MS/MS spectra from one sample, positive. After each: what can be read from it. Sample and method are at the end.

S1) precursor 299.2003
1. 81.0704,23% C6H9+
2. 83.0861,9% C6H11+
3. 91.0546,8% C7H7+
4. 93.0703,14% C7H9+
5. 95.0860,24% C7H11+
6. 97.1019,8% C7H13+
7. 105.0703,13% C8H9+ (loss of C12H18O2)
8. 107.0860,15% C8H11+ (loss of C12H16O2)
9. 109.1017,19% C8H13+ (loss of C12H14O2)
10. 119.0856,17% C9H11+ (loss of C11H16O2)
11. 121.1014,14%
12. 123.0803,9% C8H11O+ (loss of C12H16O)
13. 123.1168,9% C9H15+ (loss of C11H12O2)
14. 131.0854,9% C10H11+ (loss of C10H16O2)
15. 133.1013,24%
16. 143.0858,8% C11H11+ (loss of C9H16O2)
17. 145.1012,11%
18. 147.1165,11% C11H15+ (loss of C9H12O2)
19. 157.1010,13%
20. 159.1166,10%
21. 161.1325,9% C12H17+ (loss of C8H10O2)
22. 169.1007,9% C13H13+ (loss of C7H14O2)
23. 171.1171,12% C13H15+ (loss of C7H12O2)
24. 173.0960,26%
25. 183.1170,11% C14H15+ (loss of C6H12O2)
26. 187.1478,8% C14H19+ (loss of C6H8O2)
27. 197.1327,14% C15H17+ (loss of C5H10O2)
28. 225.1275,11% C16H17O+ (loss of C4H10O)
29. 239.1436,11% C17H19O+ (loss of C3H8O)
30. 239.1795,20% C18H23+ (loss of C2H4O2)
31. 249.1842,15%
32. 253.1959,12% C19H25+ (loss of CH2O2)
33. 257.1902,29% C18H25O+ (loss of C2H2O)
34. 267.1961,18%
35. 281.1903,14% C20H25O+ (loss of H2O)
36. 299.2006,100% C20H27O2+ (precursor)
Which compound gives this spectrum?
Composition C20H27O2+; not identified further. (p = 1.00). Elutes at 10.4 min.

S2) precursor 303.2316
1. 81.0705,40% C6H9+
2. 91.0547,14% C7H7+
3. 93.0705,30% C7H9+
4. 95.0860,42% C7H11+
5. 99.0809,43% C6H11O+
6. 105.0704,28% C8H9+ (loss of C12H22O2)
7. 107.0858,38% C8H11+ (loss of C12H20O2)
8. 109.0649,16% C7H9O+ (loss of C13H22O)
9. 109.1016,42% C8H13+ (loss of C12H18O2)
10. 119.0856,36% C9H11+ (loss of C11H20O2)
11. 121.1014,38%
12. 123.1169,32% C9H15+ (loss of C11H16O2)
13. 131.0859,26% C10H11+ (loss of C10H20O2)
14. 133.1012,39%
15. 135.1170,20% C10H15+ (loss of C10H16O2)
16. 145.1012,35%
17. 147.1167,28% C11H15+ (loss of C9H16O2)
18. 149.0597,77% C9H9O2+ (loss of C11H22)
19. 157.1012,21%
20. 159.1169,34%
21. 161.1323,20% C12H17+ (loss of C8H14O2)
22. 169.1014,16%
23. 171.1170,17% C13H15+ (loss of C7H16O2)
24. 173.1325,24% C13H17+ (loss of C7H14O2)
25. 185.1324,16% C14H17+ (loss of C6H14O2)
26. 187.1115,16% C13H15O+ (loss of C7H16O)
27. 187.1482,20% C14H19+ (loss of C6H12O2)
28. 191.1426,15% C13H19O+ (loss of C7H12O)
29. 201.1285,16% C14H17O+ (loss of C6H14O)
30. 201.1640,15% C15H21+ (loss of C5H10O2)
31. 211.1472,14%
32. 243.1747,27% C17H23O+ (loss of C3H8O)
33. 271.1694,54%
34. 285.1850,23%
35. 285.2214,30% C20H29O+ (loss of H2O)
36. 303.2318,100% C20H31O2+ (precursor)
Identity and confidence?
Composition C20H31O2+; not identified further. (p = 1.00). Elutes at 10.6 min.

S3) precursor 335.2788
1. 81.0706,3%
2. 85.1017,14% C6H13+
3. 89.0602,100%
4. 93.0704,2%
5. 95.0497,2%
6. 95.0862,3%
7. 105.0704,3%
8. 107.0706,8% C4H11O3+
9. 107.0858,4%
10. 109.1015,3%
11. 119.0857,3%
12. 121.1016,3%
13. 123.0806,4%
14. 133.0860,48%
15. 135.0804,2%
16. 145.1011,3%
17. 147.1165,2%
18. 148.9903,2%
19. 149.0960,3%
20. 151.0966,9% C6H15O4+ (loss of C12H24O)
21. 157.1011,3%
22. 159.1172,2%
23. 161.0961,5%
24. 175.1119,3%
25. 177.1126,7%
26. 195.1227,45% C8H19O5+ (loss of C10H20)
27. 203.1068,4%
28. 221.1169,9%
29. 299.2009,2%
30. 317.2116,3%
What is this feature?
Ion C18H39O5+, likely [M+H]+ of C18H38O5; structure open. Likely class: Organooxygen compounds. (p = 0.96). Elutes at 10.3 min.
Chance of each structure for C18H38O5 [M+H]+: 2-[2-[2-(2-decoxyethoxy)ethoxy]ethoxy]ethanol, CCCCCCCCCCOCCOCCOCCOCCO (0.30); 2-[2-[2-[2-(3-methylnonoxy)ethoxy]ethoxy]ethoxy]ethanol, CCCCCCC(C)CCOCCOCCOCCOCCO (0.07); 2-[2-[2-[2-(8-methylnonoxy)ethoxy]ethoxy]ethoxy]ethanol, CC(C)CCCCCCCOCCOCCOCCOCCO (0.06); 2-[2-[2-[2-(7-methylnonoxy)ethoxy]ethoxy]ethoxy]ethanol, CCC(C)CCCCCCOCCOCCOCCOCCO (0.03); none of these (0.54)

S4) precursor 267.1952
1. 81.0705,5% C6H9+ (loss of C10H18O3)
2. 93.0704,3%
3. 95.0860,7% C7H11+ (loss of C9H16O3)
4. 105.0701,3%
5. 107.0858,4% C8H11+ (loss of C8H16O3)
6. 109.0652,3%
7. 109.1016,6% C8H13+ (loss of C8H14O3)
8. 119.0858,5% C9H11+ (loss of C7H16O3)
9. 121.1013,3%
10. 123.0806,10% C8H11O+ (loss of C8H16O2)
11. 123.1170,3%
12. 125.0963,3%
13. 133.1013,5%
14. 135.1167,2%
15. 137.0964,2%
16. 147.0806,3%
17. 165.0909,2%
18. 189.1640,3%
19. 207.1743,100% C14H23O+ (loss of C2H4O2)
20. 221.1900,15% C15H25O+ (loss of CH2O2)
21. 225.1271,2%
22. 249.1851,5% C16H25O2+ (loss of H2O)
23. 267.1956,42% C16H27O3+ (precursor)
Best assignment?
Composition C16H27O3+; not identified further. (p = 1.00). Elutes at 10.6 min.

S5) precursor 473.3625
1. 81.0705,9% C6H9+
2. 83.0859,4% C6H11+
3. 93.0704,10% C7H9+
4. 95.0860,12% C7H11+
5. 97.1016,7% C7H13+
6. 105.0701,8% C8H9+
7. 107.0859,15% C8H11+
8. 109.0650,4% C7H9O+
9. 109.1016,12% C8H13+
10. 119.0858,9% C9H11+
11. 121.0648,4% C8H9O+
12. 121.1014,10%
13. 123.1172,7% C9H15+
14. 133.1015,8%
15. 135.0804,5%
16. 135.1169,7% C10H15+
17. 145.1014,8%
18. 147.1170,6% C11H15+
19. 149.0965,5% C10H13O+
20. 151.0756,8% C9H11O2+
21. 157.1011,8%
22. 159.0807,4% C11H11O+
23. 159.1167,6%
24. 161.0957,4%
25. 173.1323,5% C13H17+
26. 175.1117,5% C12H15O+
27. 221.1158,5%
28. 223.1330,7% C13H19O3+
29. 227.1433,4% C16H19O+
30. 233.1525,4%
31. 259.1688,5%
32. 277.1797,24% C17H25O3+ (loss of C13H24O)
33. 282.2799,5%
34. 437.3500,5%
35. 455.3527,11% C30H47O3+ (loss of H2O)
36. 473.3633,100% C30H49O4+ (precursor)
What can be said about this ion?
Composition C30H49O4+; not identified further. (p = 1.00). Elutes at 10.2 min.

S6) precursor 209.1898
1. 79.0548,7% C6H7+ (loss of C8H18O)
2. 81.0706,15% C6H9+ (loss of C8H16O)
3. 83.0495,12% C5H7O+ (loss of C9H18)
4. 91.0548,7% C7H7+ (loss of C7H18O)
5. 93.0702,17% C7H9+ (loss of C7H16O)
6. 95.0861,22% C7H11+ (loss of C7H14O)
7. 97.0651,10% C6H9O+ (loss of C8H16)
8. 107.0858,29% C8H11+ (loss of C6H14O)
9. 109.0649,8% C7H9O+ (loss of C7H16)
10. 109.1014,18% C8H13+ (loss of C6H12O)
11. 111.0809,23% C7H11O+ (loss of C7H14)
12. 119.0856,12%
13. 121.1015,22%
14. 123.0804,11% C8H11O+ (loss of C6H14)
15. 125.0961,21% C8H13O+ (loss of C6H12)
16. 131.0853,9%
17. 133.1011,9%
18. 135.0803,11%
19. 135.1171,28% C10H15+ (loss of C4H10O)
20. 139.1116,11% C9H15O+ (loss of C5H10)
21. 145.1012,9%
22. 149.0962,14%
23. 149.1328,19% C11H17+ (loss of C3H8O)
24. 153.1272,14% C10H17O+ (loss of C4H8)
25. 163.1115,12%
26. 163.1478,8% C12H19+ (loss of C2H6O)
27. 165.1274,8% C11H17O+ (loss of C3H8)
28. 167.1431,27% C11H19O+ (loss of C3H6)
29. 173.1323,9%
30. 177.1273,10%
31. 181.1013,7%
32. 191.1062,8%
33. 191.1427,10%
34. 193.1224,8%
35. 194.1089,7%
36. 209.1897,100% C14H25O+ (precursor)
Which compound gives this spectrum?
Composition C14H25O+; not identified further. (p = 1.00). Elutes at 10.4 min.

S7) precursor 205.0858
1. 81.0705,3%
2. 93.0704,3%
3. 95.0860,10%
4. 105.0703,3%
5. 107.0859,6% C8H11+ (loss of C4H2O3)
6. 109.0651,2%
7. 109.1015,5%
8. 113.9641,3%
9. 119.0858,2%
10. 121.0285,4% C7H5O2+ (loss of C5H8O)
11. 121.1014,10%
12. 123.0806,2%
13. 123.1170,3%
14. 131.0857,3%
15. 133.1011,2%
16. 135.0806,8%
17. 135.1171,2%
18. 145.1012,7%
19. 147.1168,4%
20. 149.0234,100% C8H5O3+ (loss of C4H8)
21. 149.0961,5% C10H13O+ (loss of C2O2)
22. 159.1167,3%
23. 177.1637,4%
24. 187.1483,5%
Best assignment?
Composition C12H13O3+; not identified further. (p = 1.00). Elutes at 10.6 min.

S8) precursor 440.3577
1. 75.0447,2%
2. 85.1018,13% C6H13+
3. 87.0446,2%
4. 89.0602,100% C4H9O2+
5. 133.0860,64%
6. 177.1122,17% C8H17O4+
7. 195.1227,4% C8H19O5+
8. 239.1488,4% C10H23O6+
9. 283.1750,39% C12H27O7+ (loss of C10H23N)
10. 423.3315,9% C22H47O7+ (loss of NH3)
Identity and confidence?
Ion C22H50NO7+, likely [M+NH4]+ of C22H46O7; structure open. (p = 0.98). Elutes at 10.3 min.
Chance of each structure for C22H46O7 [M+NH4]+: CCCCCCCCCCOCCOCCOCCOCCOCCOCCO (0.45); CC(C)CCCCCCCOCCOCCOCCOCCOCCOCCO (0.06); none of these (0.49)

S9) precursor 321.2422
1. 81.0705,29% C6H9+
2. 93.0704,28% C7H9+
3. 95.0860,38% C7H11+
4. 105.0702,21% C8H9+
5. 107.0860,56% C8H11+
6. 109.0650,14% C7H9O+
7. 109.1015,58% C8H13+
8. 119.0858,23% C9H11+
9. 121.1014,44%
10. 123.0808,15% C8H11O+ (loss of C12H22O2)
11. 123.1170,51% C9H15+ (loss of C11H18O3)
12. 131.0858,17% C10H11+ (loss of C10H22O3)
13. 133.1014,29%
14. 135.0808,12%
15. 135.1170,24% C10H15+ (loss of C10H18O3)
16. 145.1013,21%
17. 147.1169,28% C11H15+ (loss of C9H18O3)
18. 149.1325,100% C11H17+ (loss of C9H16O3)
19. 151.1120,30% C10H15O+ (loss of C10H18O2)
20. 157.1011,14%
21. 159.1167,23%
22. 161.1326,13% C12H17+ (loss of C8H16O3)
23. 171.1166,13% C13H15+ (loss of C7H18O3)
24. 173.1324,16% C13H17+ (loss of C7H16O3)
25. 175.1116,13% C12H15O+ (loss of C8H18O2)
26. 175.1479,12% C13H19+ (loss of C7H14O3)
27. 183.1166,13%
28. 187.1486,14% C14H19+ (loss of C6H14O3)
29. 201.1640,14% C15H21+ (loss of C5H12O3)
30. 257.2263,18% C19H29+ (loss of CH2O2 + H2O)
31. 285.1848,13%
32. 285.2212,29% C20H29O+ (loss of 2 H2O)
33. 289.1800,14%
34. 303.1962,15%
35. 303.2320,71% C20H31O2+ (loss of H2O)
36. 321.2422,23% C20H33O3+ (precursor)
Best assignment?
Ion C20H33O3+, likely [M+H]+ of C20H32O3; structure open. Likely class: Prenol lipids. (p = 0.83). Elutes at 10.2 min.

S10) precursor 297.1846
1. 81.0704,22% C6H9+
2. 83.0862,8% C6H11+
3. 93.0704,10% C7H9+
4. 95.0496,13% C6H7O+
5. 95.0860,24% C7H11+
6. 105.0701,9% C8H9+ (loss of C12H16O2)
7. 107.0859,14% C8H11+ (loss of C12H14O2)
8. 109.0651,7% C7H9O+ (loss of C13H16O)
9. 109.1014,18% C8H13+ (loss of C12H12O2)
10. 119.0859,10% C9H11+ (loss of C11H14O2)
11. 121.1013,13%
12. 123.1170,11% C9H15+ (loss of C11H10O2)
13. 131.0858,7% C10H11+ (loss of C10H14O2)
14. 133.1013,30%
15. 135.1171,9% C10H15+ (loss of C10H10O2)
16. 145.1012,9%
17. 147.1171,7% C11H15+ (loss of C9H10O2)
18. 149.0963,21% C10H13O+ (loss of C10H12O)
19. 159.0805,7% C11H11O+ (loss of C9H14O)
20. 159.1166,9%
21. 161.0597,7% C10H9O2+ (loss of C10H16)
22. 173.1325,39% C13H17+ (loss of C7H8O2)
23. 177.0910,85% C11H13O2+ (loss of C9H12)
24. 183.1175,8% C14H15+ (loss of C6H10O2)
25. 183.1383,23% C11H19O2+ (loss of C9H6)
26. 195.1172,9% C15H15+ (loss of C5H10O2)
27. 197.1327,8% C15H17+ (loss of C5H8O2)
28. 209.1319,12%
29. 223.1137,6%
30. 237.1281,7% C17H17O+ (loss of C3H8O)
31. 237.1637,22% C18H21+ (loss of C2H4O2)
32. 251.1804,11% C19H23+ (loss of CH2O2)
33. 265.1225,26%
34. 279.1738,11%
35. 279.2318,19%
36. 297.1853,100% C20H25O2+ (precursor)
What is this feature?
Composition C20H25O2+; not identified further. (p = 1.00). Elutes at 10.6 min.

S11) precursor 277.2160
1. 81.0703,10% C6H9+ (loss of C12H20O2)
2. 85.0652,7% C5H9O+ (loss of C13H20O)
3. 93.0704,11% C7H9+ (loss of C11H20O2)
4. 95.0860,27% C7H11+ (loss of C11H18O2)
5. 105.0702,9% C8H9+ (loss of C10H20O2)
6. 107.0859,14% C8H11+ (loss of C10H18O2)
7. 109.1015,12% C8H13+ (loss of C10H16O2)
8. 113.0963,13% C7H13O+ (loss of C11H16O)
9. 119.0857,14% C9H11+ (loss of C9H18O2)
10. 121.1013,14%
11. 123.1167,6% C9H15+ (loss of C9H14O2)
12. 131.0858,8% C10H11+ (loss of C8H18O2)
13. 133.1013,12%
14. 135.1167,8% C10H15+ (loss of C8H14O2)
15. 137.0962,7% C9H13O+ (loss of C9H16O)
16. 145.1012,10%
17. 147.1170,10% C11H15+ (loss of C7H14O2)
18. 149.0961,16% C10H13O+ (loss of C8H16O)
19. 149.1323,7% C11H17+ (loss of C7H12O2)
20. 157.1012,9%
21. 159.1167,10%
22. 161.0961,26%
23. 161.1321,9% C12H17+ (loss of C6H12O2)
24. 165.0548,8%
25. 173.1324,12% C13H17+ (loss of C5H12O2)
26. 175.1120,13% C12H15O+ (loss of C6H14O)
27. 179.1063,8% C11H15O2+ (loss of C7H14)
28. 185.1326,9%
29. 201.1636,11% C15H21+ (loss of C3H8O2)
30. 203.1066,21%
31. 217.1585,7% C15H21O+ (loss of C3H8O)
32. 221.1166,13%
33. 235.1693,8% C15H23O2+ (loss of C3H6)
34. 241.1948,8% C18H25+ (loss of 2 H2O)
35. 259.2054,17% C18H27O+ (loss of H2O)
36. 277.2154,100% C18H29O2+ (precursor)
Identity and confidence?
Composition C18H29O2+; not identified further. (p = 1.00). Elutes at 10.6 min.

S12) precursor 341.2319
1. 81.0705,5% C6H9+
2. 83.0861,7% C6H11+
3. 87.0446,5% C4H7O2+
4. 95.0496,5% C6H7O+
5. 95.0859,5% C7H11+
6. 109.0652,5% C7H9O+
7. 109.1015,5% C8H13+
8. 115.0392,62% C5H7O3+
9. 119.0856,9% C9H11+
10. 123.0443,14% C7H7O2+
11. 133.1013,21%
12. 137.0597,43% C8H9O2+
13. 137.0960,5% C9H13O+
14. 147.1169,8% C11H15+ (loss of C8H18O5)
15. 151.1116,9% C10H15O+ (loss of C9H18O4)
16. 153.0547,11% C8H9O3+ (loss of C11H24O2)
17. 161.0961,6%
18. 165.0546,34% C9H9O3+ (loss of C10H24O2)
19. 165.1275,5% C11H17O+ (loss of C8H16O4)
20. 175.1116,13% C12H15O+ (loss of C7H18O4)
21. 177.1278,5% C12H17O+ (loss of C7H16O4)
22. 179.1065,27% C11H15O2+ (loss of C8H18O3)
23. 183.0651,18% C9H11O4+ (loss of C10H22O)
24. 193.1223,82% C12H17O2+ (loss of C7H16O3)
25. 197.0808,21% C10H13O4+ (loss of C9H20O)
26. 203.1065,5%
27. 207.1372,6%
28. 211.1330,6% C12H19O3+ (loss of C7H14O2)
29. 221.1171,55%
30. 225.1480,16%
31. 239.1271,25%
32. 249.1849,27% C16H25O2+ (loss of C3H8O3)
33. 253.1432,68% C14H21O4+ (loss of C5H12O)
34. 277.1798,12% C17H25O3+ (loss of C2H8O2)
35. 281.2112,100% C17H29O3+ (loss of C2H4O2)
36. 309.2066,47% C18H29O4+ (loss of CH4O)
Annotation?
Ion C19H33O5+, likely [M+H]+ of C19H32O5; structure open. (p = 0.90). Elutes at 10.5 min.

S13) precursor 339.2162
1. 81.0705,7% C6H9+
2. 93.0703,8% C7H9+
3. 95.0859,11% C7H11+
4. 105.0700,6% C8H9+
5. 107.0859,12% C8H11+
6. 109.0651,4% C7H9O+
7. 109.1014,12% C8H13+
8. 111.0444,6% C6H7O2+
9. 119.0857,8% C9H11+
10. 121.1012,9%
11. 123.0808,5% C8H11O+
12. 123.1170,5% C9H15+
13. 131.0857,5% C10H11+
14. 133.1010,7%
15. 143.0859,4% C11H11+ (loss of C8H20O5)
16. 145.1011,7%
17. 147.1168,5% C11H15+ (loss of C8H16O5)
18. 149.0962,5% C10H13O+ (loss of C9H18O4)
19. 153.0546,6% C8H9O3+ (loss of C11H22O2)
20. 157.1013,5%
21. 159.1165,5%
22. 163.1119,5% C11H15O+ (loss of C8H16O4)
23. 171.1169,5% C13H15+ (loss of C6H16O5)
24. 173.0959,5%
25. 173.1327,4% C13H17+ (loss of C6H14O5)
26. 181.0503,6% C9H9O4+ (loss of C10H22O)
27. 181.1221,5% C11H17O2+ (loss of C8H14O3)
28. 183.1170,5% C14H15+ (loss of C5H16O5)
29. 191.1066,9% C12H15O2+ (loss of C7H16O3)
30. 209.1170,100% C12H17O3+ (loss of C7H14O2)
31. 237.1119,99% C13H17O4+ (loss of C6H14O)
32. 265.1613,5%
33. 283.1542,16% C15H23O5+ (loss of C4H8)
34. 293.1736,10%
35. 321.1857,5%
36. 321.2433,8%
Best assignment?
Ion C19H31O5+, likely [M+H]+ of C19H30O5; structure open. (p = 0.90). Elutes at 10.3 min.

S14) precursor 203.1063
1. 105.0702,5% C8H9+ (loss of C5H6O2)
2. 119.0856,3%
3. 133.1013,7%
4. 147.0802,3%
5. 157.1011,4%
6. 160.0882,2%
7. 161.0961,100%
8. 170.1089,5%
9. 175.1118,19% C12H15O+ (loss of CO)
10. 185.1325,10%
11. 203.1067,44% C13H15O2+ (precursor)
What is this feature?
Composition C13H15O2+; not identified further. (p = 1.00). Elutes at 10.3 min.

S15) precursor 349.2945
1. 81.0705,2%
2. 85.1018,19% C6H13+
3. 89.0603,100%
4. 97.1016,3%
5. 107.0707,6% C4H11O3+
6. 109.1015,2%
7. 119.0857,2%
8. 133.0861,39%
9. 151.0966,6% C6H15O4+ (loss of C13H26O)
10. 177.1122,7%
11. 195.1228,25% C8H19O5+ (loss of C11H22)
12. 349.2979,4% C19H41O5+ (precursor)
Best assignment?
Ion C19H41O5+, likely [M+H]+ of C19H40O5; structure open. (p = 0.98). Elutes at 10.6 min.
Chance of each structure for C19H40O5 [M+H]+: 2-[2-[2-(2-undecoxyethoxy)ethoxy]ethoxy]ethanol, CCCCCCCCCCCOCCOCCOCCOCCO (0.43); 2-[2-[2-[2-(3-methyldecoxy)ethoxy]ethoxy]ethoxy]ethanol, CCCCCCCC(C)CCOCCOCCOCCOCCO (0.06); 2-[2-[2-[2-(2-methyldecoxy)ethoxy]ethoxy]ethoxy]ethanol, CCCCCCCCC(C)COCCOCCOCCOCCO (0.05); 2-[2-[2-[2-(9-methyldecoxy)ethoxy]ethoxy]ethoxy]ethanol, CC(C)CCCCCCCCOCCOCCOCCOCCO (0.04); 2-[2-[2-[2-(4-methyldecoxy)ethoxy]ethoxy]ethoxy]ethanol, CCCCCCC(C)CCCOCCOCCOCCOCCO (0.03); none of these (0.39)

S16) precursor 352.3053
1. 83.0862,3%
2. 85.1017,19% C6H13+
3. 89.0602,100%
4. 107.0706,7% C4H11O3+
5. 109.1017,2%
6. 133.0860,47%
7. 151.0966,7% C6H15O4+
8. 177.1123,10%
9. 195.1227,58% C8H19O5+ (loss of C10H23N)
10. 229.2155,4%
11. 285.1860,3%
12. 335.2791,35% C18H39O5+ (loss of NH3)
What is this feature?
Ion C18H42NO5+, likely [M+NH4]+ of C18H38O5; structure open. Likely class: Organooxygen compounds. (p = 0.99). Elutes at 10.4 min.
Chance of each structure for C18H38O5 [M+NH4]+: 2-[2-[2-(2-decoxyethoxy)ethoxy]ethoxy]ethanol, CCCCCCCCCCOCCOCCOCCOCCO (0.37); 2-[2-[2-[2-(8-methylnonoxy)ethoxy]ethoxy]ethoxy]ethanol, CC(C)CCCCCCCOCCOCCOCCOCCO (0.05); none of these (0.58)

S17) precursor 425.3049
1. 81.0705,96% C6H9+
2. 83.0862,40% C6H11+
3. 89.0602,51%
4. 93.0703,42% C7H9+
5. 95.0497,31% C6H7O+
6. 95.0860,73% C7H11+
7. 105.0703,46% C8H9+
8. 107.0859,67% C8H11+
9. 109.0652,28% C7H9O+
10. 109.1015,85% C8H13+
11. 119.0857,46% C9H11+
12. 121.1013,57%
13. 123.1170,43% C9H15+
14. 131.0854,31% C10H11+
15. 133.0861,37%
16. 133.1012,49%
17. 135.1168,30% C10H15+
18. 143.0856,27% C11H11+
19. 145.1013,52%
20. 147.1166,28% C11H15+
21. 157.1009,33%
22. 159.1168,44%
23. 161.0961,28%
24. 171.1164,30% C13H15+
25. 173.0964,40%
26. 175.1118,28% C12H15O+
27. 183.1166,38% C14H15+
28. 199.1121,38% C14H15O+
29. 201.1272,33% C14H17O+
30. 209.1329,29% C16H17+
31. 217.1218,32%
32. 227.1425,26%
33. 239.1481,33%
34. 265.1592,31% C19H21O+ (loss of C9H20O2)
35. 357.1472,27%
36. 407.2965,100% C28H39O2+ (loss of H2O)
Which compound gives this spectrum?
Composition C28H41O3+; not identified further. (p = 1.00). Elutes at 10.6 min.

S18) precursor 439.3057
1. 81.0706,53% C6H9+
2. 83.0862,25% C6H11+
3. 91.0546,25% C7H7+
4. 93.0704,59% C7H9+
5. 95.0495,47% C6H7O+
6. 95.0860,67% C7H11+
7. 97.0652,29%
8. 105.0703,49% C8H9+
9. 107.0858,73% C8H11+
10. 109.0651,39% C7H9O+
11. 109.1015,100% C8H13+
12. 119.0857,42% C9H11+
13. 121.1014,51%
14. 123.0805,30% C8H11O+
15. 123.1170,41% C9H15+
16. 131.0857,42% C10H11+
17. 133.1014,55%
18. 135.0808,34%
19. 135.1166,34% C10H15+
20. 137.0960,27%
21. 143.0854,26% C11H11+
22. 145.1010,44%
23. 147.1169,36% C11H15+
24. 149.0963,24% C10H13O+
25. 151.0755,24%
26. 157.1015,33%
27. 159.1165,44%
28. 161.0962,80%
29. 169.0860,31%
30. 171.1165,35% C13H15+
31. 173.0956,31%
32. 173.1324,31% C13H17+
33. 179.1065,57%
34. 183.1168,34% C14H15+
35. 185.1323,29% C14H17+
36. 187.1121,25% C13H15O+
Which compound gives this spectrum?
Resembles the [M+H]+ spectrum of 2-[(E)-11-hydroxy-6-(hydroxymethyl)-2,4,8,10-tetramethyldodec-2-enylidene]-4-methylpentanedioic acid (CC(=CC(C)CC(CO)CC(C)CC(C)C(C)O)C=C(CC(C)C(=O)O)C(=O)O, m/z 413.2898); the precursor differs by +C2H2. Ion C25H43O6+, neutral C25H42O6. Treat the relationship as a lead only. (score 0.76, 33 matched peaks). Elutes at 10.2 min.

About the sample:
Source given for the study: environmental samples
MS platform: Q Exactive
Study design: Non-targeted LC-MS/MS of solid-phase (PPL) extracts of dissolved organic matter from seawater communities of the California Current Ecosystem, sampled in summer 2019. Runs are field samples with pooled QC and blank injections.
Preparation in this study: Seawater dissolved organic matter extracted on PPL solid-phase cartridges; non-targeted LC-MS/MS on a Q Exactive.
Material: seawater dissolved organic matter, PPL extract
Extract: PPL solid-phase extraction
Setting: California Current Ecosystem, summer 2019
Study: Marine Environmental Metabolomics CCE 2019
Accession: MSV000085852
